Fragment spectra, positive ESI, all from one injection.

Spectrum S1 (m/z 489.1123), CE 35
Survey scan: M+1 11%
264.0391 100
184.0729 99 C5H15NO4P+
264.0654 7 C8H16N3O3P2+
340.0115 5
264.9746 4
108.8429 3
60.9306 3
84.0092 3
Call: Ion formula C14H27N4O11P2+; adduct and structure open. Likely class: Pyrimidine nucleotides. Confidence 1.00. Retention 8.6 min.

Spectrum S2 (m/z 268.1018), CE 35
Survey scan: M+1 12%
106.0500 100 C3H8NO3+
60.0450 21 C2H6NO+
85.0288 20 C4H5O2+
88.0396 10 C3H6NO2+
127.0394 9 C6H7O3+
186.0393 7 C7H8NO5+
69.0340 6 C4H5O+
136.0609 6 C4H10NO4+
203.8018 5
264.7388 4
Call: C9H18NO8+; most likely C9H17NO8 as [M+H]+. No structure assigned. Confidence 0.98. Retention 8.7 min.
Possible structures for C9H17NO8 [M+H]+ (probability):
  15% O-(alpha-mannosyl)-serine, NC(COC1OC(CO)C(O)C(O)C1O)C(=O)O
  15% O=C(O)C(CO)NC1OC(CO)C(O)C(O)C1O
  70% none of these

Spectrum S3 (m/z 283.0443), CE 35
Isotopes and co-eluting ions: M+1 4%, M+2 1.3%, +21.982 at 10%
142.0261 100 C2H9NO4P+
142.0678 1
142.0497 1
141.9781 1
Call: Ion formula C4H17N2O8P2+; adduct and structure open. Confidence 0.93. Retention 8.8 min.

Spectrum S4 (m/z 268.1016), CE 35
106.0500 100 C3H8NO3+
60.0451 19 C2H6NO+
85.0292 18 C4H5O2+
136.0625 16
132.0574 14
78.0091 14
80.1011 12
55.9584 10
Call: C9H18NO8+; most likely C9H17NO8 as [M+H]+. No structure assigned. Confidence 0.97. Retention 9.1 min.
Possible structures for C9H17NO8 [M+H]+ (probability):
  41% O-(alpha-mannosyl)-serine, NC(COC1OC(CO)C(O)C(O)C1O)C(=O)O
  4% NC(=O)C(CO)OC1OC(CO)C(O)C(O)C1O
  55% none of these

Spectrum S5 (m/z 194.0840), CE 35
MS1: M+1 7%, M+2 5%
194.0841 100 C7H16NO3S+ (precursor)
72.0812 49 C4H10N+
123.0109 28 C3H7O3S+
147.0801 20
176.9612 8
135.0439 6
141.0211 6
71.0735 4
148.0329 3
148.1116 2
Call: Ion formula C7H16NO3S+; adduct and structure open. Another ion of the same compound would help confirm this. Confidence 0.98. Retention 9.2 min.

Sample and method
Organism: Mus musculus
Instrument: Thermo Q Exactive Orbitrap
Study design: Atlas of mouse fetal tissue metabolism from mid to late gestation in normal and diabetic (Akita) pregnancy, using 13C-glucose infusion of dams. Fetal brain and heart and maternal serum were compared across embryonic days and maternal genotype.
Health: normal pregnancy (euglycemic)
Material: fetal brain
Treatment: 13C-glucose infusion of dam for 3 hours
Time: embryonic day 12
Genotype: wild type dam
Title: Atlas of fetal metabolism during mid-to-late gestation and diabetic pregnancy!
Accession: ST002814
